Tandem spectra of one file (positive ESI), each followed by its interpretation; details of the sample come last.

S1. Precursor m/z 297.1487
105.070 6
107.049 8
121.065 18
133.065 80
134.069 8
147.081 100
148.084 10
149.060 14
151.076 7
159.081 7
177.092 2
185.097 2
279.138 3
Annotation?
Main product ions: 147.081 C10H11O+, 133.065 C9H9O+, 121.065 C8H9O+. Ion formula C19H21O3+; adduct and structure open. tR 3.7 min.

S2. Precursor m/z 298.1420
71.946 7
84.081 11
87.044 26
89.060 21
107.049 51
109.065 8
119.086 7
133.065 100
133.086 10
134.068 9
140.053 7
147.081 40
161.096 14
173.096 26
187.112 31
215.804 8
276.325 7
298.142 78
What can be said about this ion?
Ion formula C16H21NNaO3+; adduct and structure open. This ion alone may not settle the call. tR 3.6 min.

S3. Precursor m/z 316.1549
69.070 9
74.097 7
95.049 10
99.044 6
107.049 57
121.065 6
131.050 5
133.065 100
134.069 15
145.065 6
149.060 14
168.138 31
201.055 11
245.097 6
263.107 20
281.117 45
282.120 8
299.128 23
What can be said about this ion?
Main product ions: 281.117 C18H17O3+, 168.138 C10H18NO+, 133.065 C9H9O+, 107.049 C7H7O+. Ion formula C18H22NO4+; adduct and structure open. Class: Furanoid lignans. tR 3.8 min.

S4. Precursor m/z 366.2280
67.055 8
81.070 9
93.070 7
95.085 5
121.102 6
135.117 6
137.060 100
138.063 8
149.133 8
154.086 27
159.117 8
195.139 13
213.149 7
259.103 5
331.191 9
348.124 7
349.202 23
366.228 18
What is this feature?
Fragments: 349.202 C20H29O5+, 195.139 C12H19O2+, 154.086 C8H12NO2+, 137.060 C8H9O2+. Ion formula C20H32NO5+; adduct and structure open. tR 3.1 min.

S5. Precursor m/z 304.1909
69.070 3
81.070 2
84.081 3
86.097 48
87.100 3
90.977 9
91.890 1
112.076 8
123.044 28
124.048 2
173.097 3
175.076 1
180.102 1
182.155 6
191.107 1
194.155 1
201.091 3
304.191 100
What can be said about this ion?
Fragments: 123.044 C7H7O2+, 86.097 C5H12N+. Level 3: related to the [M+H]+ ion of piperettine, O=C(CCCCC=Cc1ccc2c(c1)OCO2)N1CCCCC1, with -C (-12.0000 Da). 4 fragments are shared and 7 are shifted. Formula C18H25NO3, [M+H]+. The link is tentative. tR 4.1 min.

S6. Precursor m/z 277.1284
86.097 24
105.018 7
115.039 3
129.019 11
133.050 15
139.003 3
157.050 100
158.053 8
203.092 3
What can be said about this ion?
Peaks explained: 157.050 C7H9O4+, 133.050 C5H9O4+, 129.019 C5H5O4+. Neutral formula C12H20O7 ([M+H]+); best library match Triethyl citrate, SMILES C(C(=O)OCC)C(O)(CC(=O)OCC)C(=O)OCC. A positional isomer or stereoisomer could give the same spectrum. tR 3.6 min.

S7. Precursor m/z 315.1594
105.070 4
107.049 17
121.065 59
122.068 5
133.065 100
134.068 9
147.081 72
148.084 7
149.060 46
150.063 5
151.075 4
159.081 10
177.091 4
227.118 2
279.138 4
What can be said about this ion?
Fragments: 147.081 C10H11O+, 133.065 C9H9O+, 121.065 C8H9O+. Ion formula C19H23O4+; adduct and structure open. Class: Diarylheptanoids. tR 3.7 min.

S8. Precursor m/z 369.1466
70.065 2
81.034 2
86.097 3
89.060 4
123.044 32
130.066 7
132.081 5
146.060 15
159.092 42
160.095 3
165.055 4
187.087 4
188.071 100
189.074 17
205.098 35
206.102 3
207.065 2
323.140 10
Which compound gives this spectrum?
Assigned ions: 188.071 C11H10NO2+, 159.092 C10H11N2+. Likely formula C20H20N2O5 ([M+H]+, ion C20H21N2O5+). Class: Carboxylic acids and derivatives. tR 3.2 min.
Chance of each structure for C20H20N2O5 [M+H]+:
- O=C(CCc1ccc(O)c(O)c1)NC(Cc1c[nH]c2ccccc12)C(=O)O (in silico) (0.20)
- not listed (0.80)

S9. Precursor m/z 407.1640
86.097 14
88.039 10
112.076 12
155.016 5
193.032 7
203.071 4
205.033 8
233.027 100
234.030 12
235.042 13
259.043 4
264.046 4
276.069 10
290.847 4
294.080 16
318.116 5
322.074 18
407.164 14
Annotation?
Peaks explained: 294.080 C14H16NO4S+, 233.027 C12H9O3S+. Likely formula C20H26N2O5S ([M+H]+, ion C20H27N2O5S+). Class: Carboxylic acids and derivatives. tR 3.2 min.

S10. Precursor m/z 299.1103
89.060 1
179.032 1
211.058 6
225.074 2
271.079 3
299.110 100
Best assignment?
Best structure, with high confidence: Triethyl citrate, CCOC(=O)CC(O)(CC(=O)OCC)C(=O)OCC (C12H20O7, [M+Na]+). tR 3.6 min.
Chance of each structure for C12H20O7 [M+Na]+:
- Triethyl citrate, CCOC(=O)CC(O)(CC(=O)OCC)C(=O)OCC (0.93)
- not listed (0.07)

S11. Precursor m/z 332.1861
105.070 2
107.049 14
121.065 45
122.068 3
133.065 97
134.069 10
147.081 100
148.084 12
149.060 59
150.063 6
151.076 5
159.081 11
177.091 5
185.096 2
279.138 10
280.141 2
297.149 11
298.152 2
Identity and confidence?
Peaks explained: 297.149 C19H21O3+, 149.060 C9H9O2+, 147.081 C10H11O+, 133.065 C9H9O+, 121.065 C8H9O+, 107.049 C7H7O+. Likely formula C19H22O4 ([M+NH4]+, ion C19H26NO4+). Class: Diarylheptanoids. tR 3.7 min.

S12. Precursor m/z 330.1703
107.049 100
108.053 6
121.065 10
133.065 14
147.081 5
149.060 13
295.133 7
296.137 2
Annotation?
Ion formula C19H24NO4+; adduct and structure open. tR 3.9 min.

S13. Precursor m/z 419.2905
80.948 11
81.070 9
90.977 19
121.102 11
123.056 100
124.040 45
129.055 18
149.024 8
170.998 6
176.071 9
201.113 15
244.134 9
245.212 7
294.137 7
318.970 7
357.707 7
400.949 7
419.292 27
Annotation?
Fragment formulas: 129.055 C6H9O3+, 124.040 C6H6NO2+, 123.056 C6H7N2O+. Ion formula C24H39N2O4+; adduct and structure open. tR 3.8 min.

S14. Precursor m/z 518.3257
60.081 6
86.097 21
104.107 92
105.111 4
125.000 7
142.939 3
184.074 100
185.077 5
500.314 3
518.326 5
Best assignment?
Assigned ions: 184.074 C5H15NO4P+, 104.107 C5H14NO+. [M+H]+ of LPC 18:3, C26H48NO7P (rule-based lipid annotation). tR 4.8 min.

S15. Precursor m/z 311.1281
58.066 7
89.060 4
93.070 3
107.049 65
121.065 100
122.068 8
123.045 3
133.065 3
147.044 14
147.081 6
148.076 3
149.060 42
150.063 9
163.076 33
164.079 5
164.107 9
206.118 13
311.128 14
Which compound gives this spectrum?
Fragment formulas: 121.065 C8H9O+, 107.049 C7H7O+. Ion formula C19H19O4+; adduct and structure open. tR 3.8 min.

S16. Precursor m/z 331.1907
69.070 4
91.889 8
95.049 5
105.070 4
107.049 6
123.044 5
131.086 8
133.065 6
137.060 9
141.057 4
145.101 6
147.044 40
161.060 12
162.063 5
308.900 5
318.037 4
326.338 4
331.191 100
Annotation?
Assigned ions: 161.060 C10H9O2+, 147.044 C9H7O2+. Ion formula C20H27O4+; adduct and structure open. tR 3.5 min.

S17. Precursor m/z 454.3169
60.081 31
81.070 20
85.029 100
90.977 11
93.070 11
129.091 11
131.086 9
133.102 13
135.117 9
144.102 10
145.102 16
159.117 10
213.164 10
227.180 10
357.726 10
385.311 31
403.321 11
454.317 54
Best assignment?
Fragment formulas: 85.029 C4H5O2+, 60.081 C3H10N+. CAR 18:3;O2, C25H43NO6, [M+H]+; acylcarnitine by its class-specific fragments. tR 4.2 min.

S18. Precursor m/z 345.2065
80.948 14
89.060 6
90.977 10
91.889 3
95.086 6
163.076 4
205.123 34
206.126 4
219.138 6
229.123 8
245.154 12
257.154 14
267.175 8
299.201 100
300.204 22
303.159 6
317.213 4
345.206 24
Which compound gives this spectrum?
Assigned ions: 299.201 C20H27O2+, 267.175 C19H23O+, 257.154 C17H21O2+, 245.154 C16H21O2+, 229.123 C15H17O2+, 205.123 C13H17O2+. Likely formula C21H28O4 ([M+H]+, ion C21H29O4+). tR 5.3 min.
Chance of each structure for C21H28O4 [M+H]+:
- Triptobenzene H, COc1c(C(C)C)cc(O)c2c1CCC1C(C)=C(C(=O)O)CCC21C (0.08)
- COc1c(C(C)C)cc2c(c1O)CC13CCCC(C)(C(=O)O1)C3CC2 (0.03)
- COc1c(C(C)C)cc2c(c1O)C13CCC(OC1=O)C(C)(C)C3CC2 (0.03)
- not listed (0.86)

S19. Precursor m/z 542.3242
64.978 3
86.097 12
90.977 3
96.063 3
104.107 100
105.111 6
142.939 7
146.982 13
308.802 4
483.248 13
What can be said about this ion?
Main product ions: 483.248 C23H41NaO7P+, 146.982 C2H5NaO4P+, 104.107 C5H14NO+, 86.097 C5H12N+. Likely formula C26H50NO7P ([M+Na]+, ion C26H50NNaO7P+). tR 5.1 min.

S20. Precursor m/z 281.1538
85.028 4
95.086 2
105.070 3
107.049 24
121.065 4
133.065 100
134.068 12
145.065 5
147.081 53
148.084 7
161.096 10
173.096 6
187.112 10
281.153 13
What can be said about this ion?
Main product ions: 161.096 C11H13O+, 147.081 C10H11O+, 133.065 C9H9O+, 107.049 C7H7O+. Ion formula C19H21O2+; adduct and structure open. tR 3.6 min.

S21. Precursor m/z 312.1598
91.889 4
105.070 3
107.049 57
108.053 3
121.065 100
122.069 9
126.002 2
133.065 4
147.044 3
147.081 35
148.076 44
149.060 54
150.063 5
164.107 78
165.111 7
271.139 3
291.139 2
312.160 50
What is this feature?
Fragment formulas: 164.107 C10H14NO+, 149.060 C9H9O2+, 121.065 C8H9O+, 107.049 C7H7O+. Ion formula C19H22NO3+; adduct and structure open. tR 3.9 min.

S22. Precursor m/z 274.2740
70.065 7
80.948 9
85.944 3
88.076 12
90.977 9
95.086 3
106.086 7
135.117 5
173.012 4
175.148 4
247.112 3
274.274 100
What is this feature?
Main product ions: 135.117 C10H15+, 95.086 C7H11+. Ion formula C16H36NO2+; adduct and structure open. tR 4.4 min.

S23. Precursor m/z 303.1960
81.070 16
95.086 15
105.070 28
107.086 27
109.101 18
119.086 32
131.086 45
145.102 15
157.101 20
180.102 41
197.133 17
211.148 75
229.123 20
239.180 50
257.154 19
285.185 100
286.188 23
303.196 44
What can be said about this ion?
Main product ions: 285.185 C19H25O2+, 239.180 C18H23+, 211.148 C16H19+, 131.086 C10H11+, 119.086 C9H11+, 105.070 C8H9+. Ion formula C19H27O3+; adduct and structure open. tR 3.1 min.

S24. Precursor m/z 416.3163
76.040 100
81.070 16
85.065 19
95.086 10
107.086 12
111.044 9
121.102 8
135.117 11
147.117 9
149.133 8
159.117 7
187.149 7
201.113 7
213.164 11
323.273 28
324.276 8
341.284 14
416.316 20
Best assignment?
Assigned ions: 323.273 C24H35+, 85.065 C5H9O+, 81.070 C6H9+, 76.040 C2H6NO2+. Ion formula C26H42NO3+; adduct and structure open. tR 4.3 min.

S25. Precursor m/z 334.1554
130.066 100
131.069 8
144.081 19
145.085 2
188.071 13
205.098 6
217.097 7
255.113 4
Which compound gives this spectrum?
Diagnostic: 130.066 indolylmethyl (quinolinium). Level 2: C20H19N3O2 | [M+H]+ | c1cccc2c(CNC(Cc3c[nH]c4ccccc34)C(=O)O)c[nH]c12 A positional isomer or stereoisomer could give the same spectrum. tR 3.2 min.

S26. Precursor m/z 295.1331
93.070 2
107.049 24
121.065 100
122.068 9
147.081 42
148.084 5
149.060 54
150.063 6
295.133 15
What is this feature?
Peaks explained: 149.060 C9H9O2+, 147.081 C10H11O+, 121.065 C8H9O+, 107.049 C7H7O+. Ion formula C19H19O3+; adduct and structure open. tR 4.2 min.

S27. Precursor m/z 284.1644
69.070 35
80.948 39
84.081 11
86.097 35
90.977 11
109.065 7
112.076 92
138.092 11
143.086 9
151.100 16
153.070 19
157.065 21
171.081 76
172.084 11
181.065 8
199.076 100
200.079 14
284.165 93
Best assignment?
Main product ions: 199.076 C13H11O2+, 171.081 C12H11O+, 112.076 C6H10NO+, 86.097 C5H12N+. Likely formula C18H21NO2 ([M+H]+, ion C18H22NO2+). tR 4.4 min.
Chance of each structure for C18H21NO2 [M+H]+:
- O=C(C=CC=CC=Cc1ccc(O)cc1)N1CCCCC1 (in silico) (0.14)
- not listed (0.86)

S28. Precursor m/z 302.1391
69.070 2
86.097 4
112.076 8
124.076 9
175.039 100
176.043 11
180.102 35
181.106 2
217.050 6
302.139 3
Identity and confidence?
Assigned ions: 180.102 C10H14NO2+, 175.039 C10H7O3+. Likely formula C17H19NO4 ([M+H]+, ion C17H20NO4+). tR 4.2 min.
Chance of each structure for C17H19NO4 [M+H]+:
- CC(=O)C(=Cc1ccc2c(c1)OCO2)C(=O)N1CCCCC1 (in silico) (0.15)
- not listed (0.85)

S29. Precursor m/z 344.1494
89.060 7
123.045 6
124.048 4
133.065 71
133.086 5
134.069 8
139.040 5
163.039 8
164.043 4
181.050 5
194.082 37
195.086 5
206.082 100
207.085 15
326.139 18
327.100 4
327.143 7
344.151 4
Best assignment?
Fragment formulas: 326.139 C19H20NO4+, 206.082 C11H12NO3+, 194.082 C10H12NO3+, 163.039 C9H7O3+, 133.065 C9H9O+, 123.045 C7H7O2+. Likely formula C19H21NO5 ([M+H]+, ion C19H22NO5+). tR 3.2 min.

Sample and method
Sample origin: Homo sapiens
Instrument: Q Exactive
Preparation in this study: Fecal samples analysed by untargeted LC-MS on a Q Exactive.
Material: feces
Clinical group: inflammatory bowel disease
Project: IBD Stool Samples Metabolomics
